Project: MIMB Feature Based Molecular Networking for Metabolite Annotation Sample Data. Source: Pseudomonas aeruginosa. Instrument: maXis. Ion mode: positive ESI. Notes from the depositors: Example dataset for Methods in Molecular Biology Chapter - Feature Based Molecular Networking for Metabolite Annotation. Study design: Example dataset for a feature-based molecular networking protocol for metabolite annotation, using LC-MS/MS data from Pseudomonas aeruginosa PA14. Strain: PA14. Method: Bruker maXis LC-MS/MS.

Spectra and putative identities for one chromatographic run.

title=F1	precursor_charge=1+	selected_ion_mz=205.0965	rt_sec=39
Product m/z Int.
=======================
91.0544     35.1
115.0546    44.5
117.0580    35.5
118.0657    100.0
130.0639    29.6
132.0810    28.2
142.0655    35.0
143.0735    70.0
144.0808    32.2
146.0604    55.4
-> Putatively Tryptophan (C11H12N2O2, [M+H]+): NC(Cc1c[nH]c2ccccc12)C(=O)O Stereochemistry is not determined.
Annotated peaks: 146.0604 C9H8NO+ (loss of C2H5NO); 144.0808 C10H10N+ (loss of CH3NO2); 143.0735 C10H9N+•; 142.0655 C10H8N+ (loss of CH5NO2); 132.0810 C9H10N+ (*Cc1c[nH]c2ccccc12); 118.0657 C8H8N+ (*c1c[nH]c2ccccc12); 117.0580 C8H7N+•; 115.0546 C9H7+ (loss of C2H6N2O2); 91.0544 C7H7+ (loss of C4H6N2O2)

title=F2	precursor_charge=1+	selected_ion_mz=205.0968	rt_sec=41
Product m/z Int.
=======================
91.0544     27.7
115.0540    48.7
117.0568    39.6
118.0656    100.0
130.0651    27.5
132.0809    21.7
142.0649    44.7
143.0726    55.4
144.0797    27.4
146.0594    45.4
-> [M+H]+, C11H12N2O2, NC(Cc1c[nH]c2ccccc12)C(=O)O, Tryptophan [level 2].
Annotated peaks: 146.0594 C9H8NO+ (loss of C2H5NO); 143.0726 C10H9N+•; 142.0649 C10H8N+ (loss of CH5NO2); 132.0809 C9H10N+ (*Cc1c[nH]c2ccccc12); 130.0651 C9H8N+ indolylmethyl (quinolinium); 118.0656 C8H8N+ (*c1c[nH]c2ccccc12); 117.0568 C8H7N+•; 115.0540 C9H7+ (loss of C2H6N2O2); 91.0544 C7H7+ (loss of C4H6N2O2)

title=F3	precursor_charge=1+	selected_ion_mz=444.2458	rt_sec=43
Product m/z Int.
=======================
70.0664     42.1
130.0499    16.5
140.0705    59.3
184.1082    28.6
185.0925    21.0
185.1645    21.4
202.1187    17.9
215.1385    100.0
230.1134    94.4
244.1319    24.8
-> C19H34N5O7+; most likely C19H33N5O7 as [M+H]+. No structure assigned. Class: Carboxylic acids and derivatives. (p = 0.93).
Structure candidates for C19H33N5O7 [M+H]+, most likely first: CC(C)C(NC(=O)C1CCCN1C(=O)C(NC(=O)C(N)CCC(N)=O)C(C)O)C(=O)O (in silico) (0.16); none of these (0.84)
Annotated peaks: 230.1134 C9H16N3O4+; 215.1385 C10H19N2O3+; 202.1187 C8H16N3O3+; 185.1645 C10H21N2O+; 185.0925 C8H13N2O3+; 184.1082 C8H14N3O2+; 140.0705 C7H10NO2+; 130.0499 C5H8NO3+

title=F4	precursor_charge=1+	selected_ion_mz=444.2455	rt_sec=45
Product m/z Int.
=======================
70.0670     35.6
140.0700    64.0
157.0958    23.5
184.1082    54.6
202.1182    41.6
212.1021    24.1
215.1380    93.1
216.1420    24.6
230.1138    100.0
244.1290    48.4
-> C19H34N5O7+; most likely C19H33N5O7 as [M+H]+. No structure assigned. Class: Carboxylic acids and derivatives. (p = 0.93).
Structure candidates for C19H33N5O7 [M+H]+, most likely first: CC(C)C(NC(=O)C1CCCN1C(=O)C(NC(=O)C(N)CCC(N)=O)C(C)O)C(=O)O (in silico) (0.16); none of these (0.84)
Annotated peaks: 244.1290 C10H18N3O4+; 230.1138 C9H16N3O4+; 212.1021 C9H14N3O3+; 202.1182 C8H16N3O3+; 184.1082 C8H14N3O2+; 140.0700 C7H10NO2+

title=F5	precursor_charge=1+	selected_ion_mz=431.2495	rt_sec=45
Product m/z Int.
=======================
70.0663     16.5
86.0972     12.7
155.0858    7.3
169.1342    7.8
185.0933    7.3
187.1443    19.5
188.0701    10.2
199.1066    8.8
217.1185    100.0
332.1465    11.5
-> C19H35N4O7+; most likely C19H34N4O7 as [M+H]+. No structure assigned. Class: Polypeptides. (p = 0.96).
Annotated peaks: 332.1465 C13H22N3O7+ (loss of C6H13N); 217.1185 C9H17N2O4+; 199.1066 C9H15N2O3+; 188.0701 C11H10NO2+; 187.1443 C9H19N2O2+; 185.0933 C8H13N2O3+; 169.1342 C9H17N2O+; 155.0858 C12H11+; 86.0972 C5H12N+; 70.0663 C4H8N+

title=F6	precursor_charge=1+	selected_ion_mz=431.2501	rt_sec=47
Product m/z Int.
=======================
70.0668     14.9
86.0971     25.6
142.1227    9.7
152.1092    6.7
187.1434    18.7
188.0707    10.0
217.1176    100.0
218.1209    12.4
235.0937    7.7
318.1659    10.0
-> C19H35N4O7+; most likely C19H34N4O7 as [M+H]+. No structure assigned. Class: Polypeptides. (p = 0.96).
Structure candidates for C19H34N4O7 [M+H]+, most likely first: CC(C)CC(N)C(=O)NC(C(=O)N1CCCC1C(=O)NC(C(=O)O)C(C)O)C(C)O (in silico) (0.06); CCC(C)C(N)C(=O)NC(C(=O)N1CCCC1C(=O)NC(C(=O)O)C(C)O)C(C)O (in silico) (0.05); none of these (0.89)
Annotated peaks: 318.1659 C13H24N3O6+ (loss of C6H11NO); 235.0937 C8H15N2O6+ (loss of C11H20N2O); 217.1176 C9H17N2O4+; 188.0707 C11H10NO2+; 187.1434 C9H19N2O2+; 142.1227 C8H16NO+; 86.0971 C5H12N+

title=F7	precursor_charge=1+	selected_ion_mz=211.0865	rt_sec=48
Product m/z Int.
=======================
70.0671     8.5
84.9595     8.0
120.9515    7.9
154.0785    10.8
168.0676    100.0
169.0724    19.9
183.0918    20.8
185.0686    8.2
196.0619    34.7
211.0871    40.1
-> C13H11N2O+; most likely C13H10N2O as [M+H]+. No structure assigned. (p = 0.97).
Structure candidates, most likely first: Pyocyanin, C[n+]1c2ccccc2nc2c([O-])cccc21 as [M+H]+ (0.10); C[n+]1c2ccccc2nc2cc(O)ccc21 as [M]+ (0.05); none of these (0.85)
Annotated peaks: 211.0871 C13H11N2O+ precursor; 183.0918 C12H11N2+ (loss of CO); 168.0676 C11H8N2+•; 154.0785 C12H10+•

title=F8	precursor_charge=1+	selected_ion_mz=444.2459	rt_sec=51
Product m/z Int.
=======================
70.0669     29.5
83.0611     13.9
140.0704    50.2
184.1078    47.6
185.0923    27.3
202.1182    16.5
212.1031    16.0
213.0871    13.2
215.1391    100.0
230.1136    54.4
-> C19H34N5O7+; most likely C19H33N5O7 as [M+H]+. No structure assigned. Class: Carboxylic acids and derivatives. (p = 0.94).
Structure candidates for C19H33N5O7 [M+H]+, most likely first: CC(C)C(NC(=O)C1CCCN1C(=O)C(NC(=O)C(N)CCC(N)=O)C(C)O)C(=O)O (in silico) (0.16); none of these (0.84)
Annotated peaks: 230.1136 C9H16N3O4+; 215.1391 C10H19N2O3+; 213.0871 C9H13N2O4+; 212.1031 C9H14N3O3+; 202.1182 C8H16N3O3+; 185.0923 C8H13N2O3+; 184.1078 C8H14N3O2+; 140.0704 C7H10NO2+; 83.0611 C4H7N2+

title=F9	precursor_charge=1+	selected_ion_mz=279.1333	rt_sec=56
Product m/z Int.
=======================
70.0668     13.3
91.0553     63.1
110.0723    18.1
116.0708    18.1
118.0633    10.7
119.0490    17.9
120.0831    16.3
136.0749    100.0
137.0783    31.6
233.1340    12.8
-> C14H19N2O4+; most likely C14H18N2O4 as [M+H]+. No structure assigned. Class: Carboxylic acids and derivatives. (p = 0.95).
Annotated peaks: 136.0749 C8H10NO+ (loss of C6H9NO3); 119.0490 C8H7O+ (loss of C6H12N2O3); 116.0708 C5H10NO2+ (loss of C9H9NO2); 91.0553 C7H7+ (loss of C7H12N2O4)

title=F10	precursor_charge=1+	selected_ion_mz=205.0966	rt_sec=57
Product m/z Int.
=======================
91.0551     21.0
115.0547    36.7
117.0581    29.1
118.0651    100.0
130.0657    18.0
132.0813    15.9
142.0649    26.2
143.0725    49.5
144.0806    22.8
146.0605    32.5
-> C11H12N2O2, seen as [M+H]+. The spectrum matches Tryptophan, NC(Cc1c[nH]c2ccccc12)C(=O)O (MSI level 2). A positional isomer or stereoisomer could give the same spectrum.
Annotated peaks: 146.0605 C9H8NO+ (loss of C2H5NO); 144.0806 C10H10N+ (loss of CH3NO2); 143.0725 C10H9N+•; 142.0649 C10H8N+ (loss of CH5NO2); 132.0813 C9H10N+ (*Cc1c[nH]c2ccccc12); 130.0657 C9H8N+ indolylmethyl (quinolinium); 118.0651 C8H8N+ (*c1c[nH]c2ccccc12); 117.0581 C8H7N+•; 115.0547 C9H7+ (loss of C2H6N2O2); 91.0551 C7H7+ (loss of C4H6N2O2)

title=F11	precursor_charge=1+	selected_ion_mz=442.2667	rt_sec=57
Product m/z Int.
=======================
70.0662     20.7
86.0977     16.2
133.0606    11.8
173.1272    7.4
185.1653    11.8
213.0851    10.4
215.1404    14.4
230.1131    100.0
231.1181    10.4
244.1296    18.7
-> C20H36N5O6+; most likely C20H35N5O6 as [M+H]+. No structure assigned. (p = 0.91).
Structure candidates for C20H35N5O6 [M+H]+, most likely first: CCC(C)C(N)C(=O)NC(C(=O)N1CCCC1C(=O)NC(CC(N)=O)C(=O)O)C(C)C (in silico) (0.08); CC(C)CC(N)C(=O)NC(C(=O)N1CCCC1C(=O)NC(CC(N)=O)C(=O)O)C(C)C (in silico) (0.04); none of these (0.88)
Annotated peaks: 244.1296 C10H18N3O4+ (loss of C10H18N2O2); 230.1131 C9H16N3O4+; 215.1404 C10H19N2O3+; 213.0851 C7H11N5O3+•; 185.1653 C10H21N2O+; 133.0606 C4H9N2O3+; 70.0662 C4H8N+

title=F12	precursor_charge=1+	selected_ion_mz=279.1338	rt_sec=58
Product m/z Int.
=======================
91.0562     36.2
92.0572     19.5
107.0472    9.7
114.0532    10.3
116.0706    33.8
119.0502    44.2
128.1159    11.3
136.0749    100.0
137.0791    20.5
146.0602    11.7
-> C14H19N2O4+; most likely C14H18N2O4 as [M+H]+. No structure assigned. Class: Carboxylic acids and derivatives. (p = 0.91).
Annotated peaks: 146.0602 C9H8NO+ (loss of C5H11NO3); 136.0749 C8H10NO+ (loss of C6H9NO3); 119.0502 C8H7O+ (loss of C6H12N2O3); 116.0706 C5H10NO2+ (loss of C9H9NO2)

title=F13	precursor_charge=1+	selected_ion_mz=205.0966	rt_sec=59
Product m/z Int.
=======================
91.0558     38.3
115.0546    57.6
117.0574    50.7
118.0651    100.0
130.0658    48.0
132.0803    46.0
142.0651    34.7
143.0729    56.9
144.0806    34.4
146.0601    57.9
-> [M+H]+, C11H12N2O2, NC(Cc1c[nH]c2ccccc12)C(=O)O, Tryptophan [level 2]. (Organoheterocyclic compounds > Indoles and derivatives).
Annotated peaks: 146.0601 C9H8NO+ (loss of C2H5NO); 144.0806 C10H10N+ (loss of CH3NO2); 143.0729 C10H9N+•; 142.0651 C10H8N+ (loss of CH5NO2); 132.0803 C9H10N+ (*Cc1c[nH]c2ccccc12); 130.0658 C9H8N+ indolylmethyl (quinolinium); 118.0651 C8H8N+ (*c1c[nH]c2ccccc12); 117.0574 C8H7N+•; 115.0546 C9H7+ (loss of C2H6N2O2)

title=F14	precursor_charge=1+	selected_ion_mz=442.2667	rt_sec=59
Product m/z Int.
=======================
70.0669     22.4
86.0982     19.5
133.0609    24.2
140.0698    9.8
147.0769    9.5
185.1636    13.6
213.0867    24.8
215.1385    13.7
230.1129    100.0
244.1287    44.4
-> C20H36N5O6+; most likely C20H35N5O6 as [M+H]+. No structure assigned. (p = 0.95).
Structure candidates for C20H35N5O6 [M+H]+, most likely first: CCC(C)C(N)C(=O)NC(C(=O)N1CCCC1C(=O)NC(CC(N)=O)C(=O)O)C(C)C (in silico) (0.09); CC(C)CC(N)C(=O)NC(C(=O)N1CCCC1C(=O)NC(CC(N)=O)C(=O)O)C(C)C (in silico) (0.06); none of these (0.85)
Annotated peaks: 244.1287 C10H18N3O4+ (loss of C10H18N2O2); 230.1129 C9H16N3O4+; 215.1385 C10H19N2O3+; 213.0867 C9H13N2O4+; 147.0769 C5H11N2O3+; 133.0609 C4H9N2O3+

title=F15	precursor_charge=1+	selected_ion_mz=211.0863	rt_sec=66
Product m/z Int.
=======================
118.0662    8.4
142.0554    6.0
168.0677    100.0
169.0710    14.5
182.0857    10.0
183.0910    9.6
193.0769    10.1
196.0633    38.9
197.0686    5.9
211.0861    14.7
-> C13H11N2O+; most likely C13H10N2O as [M+H]+. No structure assigned. (p = 0.95).
Structure candidates, most likely first: C[n+]1c2ccccc2nc2cc(O)ccc21 as [M]+ (0.05); 1-Methoxyphenazine, COc1cccc2nc3ccccc3nc12 as [M+H]+ (0.04); Pyocyanin, C[n+]1c2ccccc2nc2c([O-])cccc21 as [M+H]+ (0.04); none of these (0.87)
Annotated peaks: 211.0861 C13H11N2O+ precursor; 196.0633 C12H8N2O+•; 193.0769 C13H9N2+ (loss of H2O); 183.0910 C12H11N2+ (loss of CO); 168.0677 C11H8N2+•; 118.0662 C8H8N+ (loss of C5H3NO)

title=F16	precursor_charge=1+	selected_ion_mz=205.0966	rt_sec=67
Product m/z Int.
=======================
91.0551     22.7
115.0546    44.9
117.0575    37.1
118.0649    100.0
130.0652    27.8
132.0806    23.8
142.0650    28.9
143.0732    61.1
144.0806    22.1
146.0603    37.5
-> C11H12N2O2, seen as [M+H]+. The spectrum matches Tryptophan, NC(Cc1c[nH]c2ccccc12)C(=O)O (MSI level 2). Regioisomers cannot be ruled out by MS2. (Indoles and derivatives).
Annotated peaks: 146.0603 C9H8NO+ (loss of C2H5NO); 144.0806 C10H10N+ (loss of CH3NO2); 143.0732 C10H9N+•; 142.0650 C10H8N+ (loss of CH5NO2); 132.0806 C9H10N+ (*Cc1c[nH]c2ccccc12); 130.0652 C9H8N+ indolylmethyl (quinolinium); 118.0649 C8H8N+ (*c1c[nH]c2ccccc12); 117.0575 C8H7N+•; 115.0546 C9H7+ (loss of C2H6N2O2); 91.0551 C7H7+ (loss of C4H6N2O2)

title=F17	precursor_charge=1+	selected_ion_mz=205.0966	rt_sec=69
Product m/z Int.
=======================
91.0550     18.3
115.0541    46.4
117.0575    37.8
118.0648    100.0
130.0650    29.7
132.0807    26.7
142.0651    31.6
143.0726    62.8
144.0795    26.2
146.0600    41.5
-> Tryptophan, C11H12N2O2, [M+H]+, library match (level 2). SMILES NC(Cc1c[nH]c2ccccc12)C(=O)O Regioisomers cannot be ruled out by MS2. (Organoheterocyclic compounds / Indoles and derivatives).
Annotated peaks: 146.0600 C9H8NO+ (loss of C2H5NO); 143.0726 C10H9N+•; 142.0651 C10H8N+ (loss of CH5NO2); 132.0807 C9H10N+ (*Cc1c[nH]c2ccccc12); 130.0650 C9H8N+ indolylmethyl (quinolinium); 118.0648 C8H8N+ (*c1c[nH]c2ccccc12); 117.0575 C8H7N+•; 115.0541 C9H7+ (loss of C2H6N2O2); 91.0550 C7H7+ (loss of C4H6N2O2)

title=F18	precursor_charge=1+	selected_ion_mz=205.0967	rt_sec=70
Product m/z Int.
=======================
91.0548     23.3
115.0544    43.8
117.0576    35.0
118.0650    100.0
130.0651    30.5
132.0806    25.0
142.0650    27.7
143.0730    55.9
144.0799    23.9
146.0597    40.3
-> [M+H]+ of Tryptophan (C11H12N2O2); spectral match. NC(Cc1c[nH]c2ccccc12)C(=O)O.
Annotated peaks: 146.0597 C9H8NO+ (loss of C2H5NO); 144.0799 C10H10N+ (loss of CH3NO2); 143.0730 C10H9N+•; 142.0650 C10H8N+ (loss of CH5NO2); 132.0806 C9H10N+ (*Cc1c[nH]c2ccccc12); 130.0651 C9H8N+ indolylmethyl (quinolinium); 118.0650 C8H8N+ (*c1c[nH]c2ccccc12); 117.0576 C8H7N+•; 115.0544 C9H7+ (loss of C2H6N2O2); 91.0548 C7H7+ (loss of C4H6N2O2)

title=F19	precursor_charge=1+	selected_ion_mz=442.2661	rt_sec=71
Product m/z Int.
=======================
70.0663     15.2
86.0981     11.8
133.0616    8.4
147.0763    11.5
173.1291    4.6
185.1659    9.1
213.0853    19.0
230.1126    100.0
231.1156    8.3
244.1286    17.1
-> C20H36N5O6+; most likely C20H35N5O6 as [M+H]+. No structure assigned. (p = 0.95).
Structure candidates for C20H35N5O6 [M+H]+, most likely first: CCC(C)C(N)C(=O)NC(C(=O)N1CCCC1C(=O)NC(CC(N)=O)C(=O)O)C(C)C (in silico) (0.08); CC(C)CC(N)C(=O)NC(C(=O)N1CCCC1C(=O)NC(CC(N)=O)C(=O)O)C(C)C (in silico) (0.04); none of these (0.88)
Annotated peaks: 244.1286 C10H18N3O4+ (loss of C10H18N2O2); 230.1126 C9H16N3O4+; 213.0853 C7H11N5O3+•; 185.1659 C10H21N2O+; 173.1291 C8H17N2O2+; 147.0763 C5H11N2O3+; 133.0616 C4H9N2O3+

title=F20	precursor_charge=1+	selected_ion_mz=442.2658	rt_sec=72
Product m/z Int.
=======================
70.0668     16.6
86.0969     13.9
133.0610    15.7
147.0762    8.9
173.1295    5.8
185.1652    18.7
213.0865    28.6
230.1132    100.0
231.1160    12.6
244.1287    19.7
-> C20H36N5O6+; most likely C20H35N5O6 as [M+H]+. No structure assigned. (p = 0.94).
Structure candidates for C20H35N5O6 [M+H]+, most likely first: CCC(C)C(N)C(=O)NC(C(=O)N1CCCC1C(=O)NC(CC(N)=O)C(=O)O)C(C)C (in silico) (0.08); CC(C)CC(N)C(=O)NC(C(=O)N1CCCC1C(=O)NC(CC(N)=O)C(=O)O)C(C)C (in silico) (0.04); none of these (0.88)
Annotated peaks: 244.1287 C10H18N3O4+ (loss of C10H18N2O2); 230.1132 C9H16N3O4+; 213.0865 C9H13N2O4+; 185.1652 C10H21N2O+; 173.1295 C8H17N2O2+; 147.0762 C5H11N2O3+; 133.0610 C4H9N2O3+; 86.0969 C5H12N+
